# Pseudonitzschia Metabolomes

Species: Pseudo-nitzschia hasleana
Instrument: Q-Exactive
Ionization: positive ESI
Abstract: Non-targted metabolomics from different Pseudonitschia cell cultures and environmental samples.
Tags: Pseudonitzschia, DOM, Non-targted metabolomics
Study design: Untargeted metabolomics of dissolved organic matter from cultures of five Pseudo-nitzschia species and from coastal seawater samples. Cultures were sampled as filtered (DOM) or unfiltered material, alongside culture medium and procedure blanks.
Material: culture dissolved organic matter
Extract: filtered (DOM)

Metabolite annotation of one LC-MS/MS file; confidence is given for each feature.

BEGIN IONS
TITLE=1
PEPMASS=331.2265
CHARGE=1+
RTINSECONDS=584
81.0701 24 C6H9+
91.0543 27 C7H7+
93.0701 27 C7H9+
95.0857 23 C7H11+
101.0598 97 C5H9O2+
105.0701 28 C8H9+
117.0700 42 C9H9+
119.0858 23 C9H11+
129.0548 72 C6H9O3+
129.0696 33 C10H9+
131.0857 48 C10H11+
143.0856 24 C11H11+ (loss of C10H20O3)
145.1013 42 C11H13+ (loss of C10H18O3)
159.1174 25 C12H15+ (loss of C9H16O3)
171.1169 26 C13H15+ (loss of C8H16O3)
185.1327 29 C14H17+ (loss of C7H14O3)
187.1483 100 C14H19+ (loss of C7H12O3)
263.1789 27 C20H23+ (loss of CH8O3)
281.1900 27 C20H25O+ (loss of CH6O2)
299.2005 45 C20H27O2+ (loss of CH4O)
313.2161 27 C21H29O2+ (loss of H2O)
331.2265 48 C21H31O3+ precursor
END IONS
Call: Composition C21H31O3+; not identified further.

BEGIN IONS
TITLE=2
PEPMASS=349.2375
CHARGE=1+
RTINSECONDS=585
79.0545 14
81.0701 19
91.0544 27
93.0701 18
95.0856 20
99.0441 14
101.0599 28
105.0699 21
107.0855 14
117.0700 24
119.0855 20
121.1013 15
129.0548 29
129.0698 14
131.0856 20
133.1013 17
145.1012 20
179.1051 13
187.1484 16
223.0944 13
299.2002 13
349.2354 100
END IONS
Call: No annotation.

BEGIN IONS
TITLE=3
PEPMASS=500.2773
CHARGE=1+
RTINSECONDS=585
79.0546 26 C6H7+
81.0701 25 C6H9+
91.0543 28 C7H7+
93.0700 25 C7H9+
95.0857 20 C7H11+
97.0651 10 C6H9O+
98.9842 15 H4O4P+
105.0701 21 C8H9+
107.0857 15 C8H11+
109.1014 9 C8H13+
117.0700 19 C9H9+
119.0856 24 C9H11+
121.1013 13 C9H13+
129.0552 12 C6H9O3+
129.0699 11 C10H9+
131.0857 26 C10H11+
133.1014 15 C10H13+
145.1015 19 C11H13+
159.1172 13 C12H15+
201.1635 11 C15H21+
328.2635 20 C22H34NO+ (loss of C3H9O6P)
359.2588 100 C23H35O3+ (loss of C2H8NO4P)
END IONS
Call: Level 3: LPE 20:5 | C25H42NO7P | [M+H]+.

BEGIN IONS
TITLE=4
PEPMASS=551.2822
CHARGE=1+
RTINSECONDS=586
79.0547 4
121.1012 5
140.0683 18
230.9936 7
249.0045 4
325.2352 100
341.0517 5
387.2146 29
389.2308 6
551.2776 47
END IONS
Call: Not annotated.

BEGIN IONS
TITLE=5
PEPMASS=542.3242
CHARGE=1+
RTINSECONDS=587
86.0966 19 C5H12N+
104.1071 81 C5H14NO+
124.9999 9 C2H6O4P+
184.0735 100 C5H15NO4P+
524.3145 7 C28H47NO6P+ (loss of H2O)
542.3251 17 C28H49NO7P+ precursor
END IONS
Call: [M+H]+ of LPC 20:5, C28H48NO7P (rule-based lipid annotation).

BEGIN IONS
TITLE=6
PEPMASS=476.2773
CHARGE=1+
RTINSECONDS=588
79.0544 15 C6H7+
81.0701 15 C6H9+
91.0543 7 C7H7+
93.0700 19 C7H9+
95.0856 15 C7H11+
105.0701 5 C8H9+
107.0855 15 C8H11+
109.1011 7 C8H13+
119.0858 7 C9H11+
121.1011 14 C9H13+
131.0860 8 C10H11+
133.1012 7 C10H13+
135.1171 7 C10H15+
145.1019 5 C11H13+
163.1474 8 C12H19+
243.2107 13 C18H27+
261.2206 8 C18H29O+
304.2624 12
335.2581 100 C21H35O3+ (loss of C2H8NO4P)
433.2236 6
447.3489 5
458.2674 5 C23H41NO6P+ (loss of H2O)
END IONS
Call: [M+H]+ of LPE 18:3, C23H42NO7P (rule-based lipid annotation).

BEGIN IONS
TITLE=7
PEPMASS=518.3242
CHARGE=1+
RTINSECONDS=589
86.0966 19 C5H12N+
104.1071 82 C5H14NO+
124.9999 8 C2H6O4P+
184.0735 100 C5H15NO4P+
500.3136 8 C26H47NO6P+ (loss of H2O)
518.3217 19 C26H49NO7P+ precursor
END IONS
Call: Fragments are those of a lysophosphatidylcholine. Mass fits LPC 18:3, C26H48NO7P, as [M+H]+.

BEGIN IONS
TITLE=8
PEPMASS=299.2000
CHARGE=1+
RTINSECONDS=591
81.0701 29 C6H9+
93.0700 30 C7H9+
105.0700 49 C8H9+ (loss of C12H18O2)
107.0856 33 C8H11+ (loss of C12H16O2)
119.0856 85 C9H11+ (loss of C11H16O2)
121.1013 39 C9H13+ (loss of C11H14O2)
131.0856 51 C10H11+ (loss of C10H16O2)
133.1012 29 C10H13+ (loss of C10H14O2)
143.0857 53 C11H11+ (loss of C9H16O2)
145.1013 45 C11H13+ (loss of C9H14O2)
147.1170 43 C11H15+ (loss of C9H12O2)
156.0936 33 C12H12+•
157.1014 63 C12H13+ (loss of C8H14O2)
159.1171 29 C12H15+ (loss of C8H12O2)
169.1013 31 C13H13+ (loss of C7H14O2)
171.1170 100 C13H15+ (loss of C7H12O2)
173.1327 31 C13H17+ (loss of C7H10O2)
189.1275 63 C13H17O+ (loss of C7H10O)
197.1327 39 C15H17+ (loss of C5H10O2)
199.1482 42 C15H19+ (loss of C5H8O2)
207.1381 42 C13H19O2+ (loss of C7H8)
299.2003 88 C20H27O2+ precursor
END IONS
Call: Composition C20H27O2+; not identified further.

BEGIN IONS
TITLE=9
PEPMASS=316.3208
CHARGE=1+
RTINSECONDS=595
85.1013 2 C6H13+
88.0758 12
93.0699 1 C7H9+
106.0864 24
138.1281 2
149.0598 2
150.0633 2
169.1048 3
186.1322 1
215.1104 4
232.1373 2
298.3101 1 C19H40NO+ (loss of H2O)
316.3212 100 C19H42NO2+ precursor
END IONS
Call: Composition C19H42NO2+; not identified further.

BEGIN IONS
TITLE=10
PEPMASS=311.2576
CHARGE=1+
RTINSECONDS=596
79.0545 7 C6H7+
81.0701 28 C6H9+
83.0857 27 C6H11+
85.1014 3 C6H13+
93.0700 14 C7H9+
95.0856 25 C7H11+
97.0650 5 C6H9O+
97.1013 20 C7H13+
105.0336 3 C7H5O+
107.0856 11 C8H11+
109.1013 11 C8H13+
111.0806 5 C7H11O+
111.1169 6 C8H15+
121.1013 21 C9H13+ (loss of C10H22O3)
123.1169 8 C9H15+ (loss of C10H20O3)
135.1169 18 C10H15+ (loss of C9H20O3)
137.1326 5 C10H17+ (loss of C9H18O3)
149.1326 9 C11H17+ (loss of C8H18O3)
163.1485 3 C12H19+ (loss of C7H16O3)
219.2111 4 C16H27+ (loss of C3H8O3)
237.2215 5 C16H29O+ (loss of C3H6O2)
311.2576 100 C19H35O3+ precursor
END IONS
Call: Composition C19H35O3+; not identified further. Likely class: Glycerolipids.

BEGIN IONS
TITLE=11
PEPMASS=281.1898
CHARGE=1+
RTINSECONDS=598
81.0701 18 C6H9+
95.0856 17 C7H11+ (loss of C13H14O)
105.0700 30 C8H9+ (loss of C12H16O)
107.0855 16 C8H11+ (loss of C12H14O)
119.0856 49 C9H11+ (loss of C11H14O)
121.1012 15 C9H13+ (loss of C11H12O)
131.0856 18 C10H11+ (loss of C10H14O)
133.1012 25 C10H13+ (loss of C10H12O)
143.0856 33 C11H11+ (loss of C9H14O)
145.1013 15 C11H13+ (loss of C9H12O)
156.0936 19 C12H12+•
157.1014 36 C12H13+ (loss of C8H12O)
159.0807 27 C11H11O+ (loss of C9H14)
169.1013 19 C13H13+ (loss of C7H12O)
171.1170 39 C13H15+ (loss of C7H10O)
182.1091 15 C14H14+•
197.1326 30 C15H17+ (loss of C5H8O)
207.1171 15 C16H15+ (loss of C4H10O)
223.1483 15 C17H19+ (loss of C3H6O)
225.1278 15 C16H17O+ (loss of C4H8)
263.1797 22 C20H23+ (loss of H2O)
281.1898 100 C20H25O+ precursor
END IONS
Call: Composition C20H25O+; not identified further.

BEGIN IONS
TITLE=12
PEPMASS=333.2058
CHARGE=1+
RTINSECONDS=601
79.0544 9 C6H7+
81.0700 7 C6H9+
83.0493 7 C5H7O+
91.0543 15 C7H7+
93.0699 7 C7H9+
97.0648 45 C6H9O+
105.0699 20 C8H9+
111.0441 69 C6H7O2+
117.0698 4 C9H9+
119.0856 15 C9H11+
125.0597 100 C7H9O2+
129.0698 4 C10H9+
135.0804 4 C9H11O+ (loss of C11H18O3)
143.0703 28 C7H11O3+ (loss of C13H18O)
143.0855 6 C11H11+ (loss of C9H18O4)
147.1169 53 C11H15+ (loss of C9H14O4)
153.0547 44 C8H9O3+ (loss of C12H20O)
171.0653 9 C8H11O4+ (loss of C12H18)
181.0858 5 C10H13O3+ (loss of C10H16O)
185.1326 12 C14H17+ (loss of C6H12O4)
207.1015 6 C12H15O3+ (loss of C8H14O)
333.2037 6 C20H29O4+ precursor
END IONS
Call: Likely formula C20H28O4 ([M+H]+, ion C20H29O4+).

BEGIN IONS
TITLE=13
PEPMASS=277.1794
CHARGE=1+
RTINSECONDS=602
81.0700 5 C6H9+ (loss of C11H16O3)
119.0855 4 C9H11+ (loss of C8H14O3)
137.0597 20 C8H9O2+ (loss of C9H16O)
147.0441 69 C9H7O2+ (loss of C8H18O)
165.0548 100 C9H9O3+ (loss of C8H16)
203.1067 21 C13H15O2+ (loss of C4H10O)
221.1175 52 C13H17O3+ (loss of C4H8)
259.1695 6 C17H23O2+ (loss of H2O)
277.1792 10 C17H25O3+ precursor
END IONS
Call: Composition C17H25O3+; not identified further.

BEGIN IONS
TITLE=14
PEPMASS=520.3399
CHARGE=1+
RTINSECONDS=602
86.0965 15 C5H12N+
104.1070 74 C5H14NO+
124.9998 7 C2H6O4P+
184.0735 100 C5H15NO4P+
502.3289 8 C26H49NO6P+ (loss of H2O)
END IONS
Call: LPC 18:2, C26H50NO7P, [M+H]+; lysophosphatidylcholine by its class-specific fragments.

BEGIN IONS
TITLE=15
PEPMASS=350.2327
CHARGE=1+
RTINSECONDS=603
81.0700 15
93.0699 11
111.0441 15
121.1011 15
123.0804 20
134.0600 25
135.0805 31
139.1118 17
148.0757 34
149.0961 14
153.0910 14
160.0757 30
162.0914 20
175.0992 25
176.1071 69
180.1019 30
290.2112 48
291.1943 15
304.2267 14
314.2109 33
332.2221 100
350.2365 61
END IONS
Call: Unknown.

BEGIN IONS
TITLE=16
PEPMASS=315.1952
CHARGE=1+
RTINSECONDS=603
79.0545 19 C6H7+
87.0442 21 C4H7O2+
91.0543 20 C7H7+
97.0649 34 C6H9O+
105.0699 26 C8H9+
111.0441 43 C6H7O2+
117.0699 17 C9H9+ (loss of C11H18O3)
119.0856 18 C9H11+ (loss of C11H16O3)
125.0598 82 C7H9O2+ (loss of C13H18O)
129.0699 15 C10H9+ (loss of C10H18O3)
131.0856 20 C10H11+ (loss of C10H16O3)
143.0703 29 C7H11O3+ (loss of C13H16)
143.0857 25 C11H11+ (loss of C9H16O3)
145.1013 21 C11H13+ (loss of C9H14O3)
147.1170 43 C11H15+ (loss of C9H12O3)
153.0547 34 C8H9O3+ (loss of C12H18)
159.1171 16 C12H15+ (loss of C8H12O3)
173.1328 16 C13H17+ (loss of C7H10O3)
185.1326 78 C14H17+ (loss of C6H10O3)
279.1743 19 C20H23O+ (loss of 2 H2O)
297.1845 43 C20H25O2+ (loss of H2O)
315.1949 100 C20H27O3+ precursor
END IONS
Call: Composition C20H27O3+; not identified further.

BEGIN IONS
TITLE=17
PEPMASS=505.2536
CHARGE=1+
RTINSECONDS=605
81.0701 6 C6H9+
83.0857 5 C6H11+
95.0856 5 C7H11+
97.1012 4 C7H13+
121.1012 5 C9H13+
176.9925 45 C3H7NaO5P+
195.0030 91 C3H9NaO6P+
269.0395 7
311.2575 51 C19H35O3+ (loss of C3H8NaO6P)
351.2510 6 C19H36NaO4+ (loss of C3H7O5P)
413.2068 17 C19H35NaO6P+ (loss of C3H8O3)
431.2174 4 C19H37NaO7P+ (loss of C3H6O2)
487.2431 11 C22H41NaO8P+ (loss of H2O)
505.2539 100 C22H43NaO9P+ precursor
END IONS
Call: Lipid LPG 16:1 (C22H43O9P, [M+Na]+); chains and positions are not fixed.

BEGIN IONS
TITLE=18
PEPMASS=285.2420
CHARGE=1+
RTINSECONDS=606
81.0701 14 C6H9+
83.0856 6 C6H11+
85.1014 17 C6H13+
89.0598 3
95.0856 26 C7H11+ (loss of C10H22O3)
97.0649 2 C6H9O+ (loss of C11H24O2)
97.1013 7 C7H13+ (loss of C10H20O3)
103.0754 3 C5H11O2+ (loss of C12H22O)
109.1013 14 C8H13+ (loss of C9H20O3)
111.1167 4 C8H15+ (loss of C9H18O3)
119.0859 2 C9H11+ (loss of C8H22O3)
121.1012 2 C9H13+ (loss of C8H20O3)
123.1166 8 C9H15+ (loss of C8H18O3)
131.0855 2 C10H11+ (loss of C7H22O3)
133.1012 3 C10H13+ (loss of C7H20O3)
137.1324 2 C10H17+ (loss of C7H16O3)
145.1013 3 C11H13+ (loss of C6H20O3)
183.1174 1
211.2057 5 C14H27O+ (loss of C3H6O2)
225.1857 2 C14H25O2+ (loss of C3H8O)
229.2162 8 C14H29O2+ (loss of C3H4O)
285.2426 100 C17H33O3+ precursor
END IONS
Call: Composition C17H33O3+; not identified further.

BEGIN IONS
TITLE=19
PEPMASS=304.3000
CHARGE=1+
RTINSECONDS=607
91.0543 42 C7H7+
212.2375 24 C14H30N+ (loss of C7H8)
304.2997 100 C21H38N+ precursor
END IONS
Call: Composition C21H38N+; not identified further.

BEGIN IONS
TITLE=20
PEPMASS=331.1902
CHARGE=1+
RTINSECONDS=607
79.0544 52 C6H7+
87.0441 43 C4H7O2+
91.0542 53 C7H7+
93.0699 31 C7H9+
97.0648 64 C6H9O+
105.0699 59 C8H9+
109.0284 100 C6H5O2+
111.0440 33 C6H7O2+
117.0698 32 C9H9+
119.0855 57 C9H11+
121.1012 31 C9H13+
123.0440 48 C7H7O2+
125.0597 74 C7H9O2+
145.1012 52 C11H13+ (loss of C9H14O4)
147.1168 92 C11H15+ (loss of C9H12O4)
151.0754 37 C9H11O2+ (loss of C11H16O2)
161.1325 48 C12H17+ (loss of C8H10O4)
183.1169 44 C14H15+ (loss of C6H12O4)
285.1844 46 C19H25O2+ (loss of CH2O2)
295.1687 36 C20H23O2+ (loss of 2 H2O)
313.1793 70 C20H25O3+ (loss of H2O)
331.1894 55 C20H27O4+ precursor
END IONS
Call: Composition C20H27O4+; not identified further.
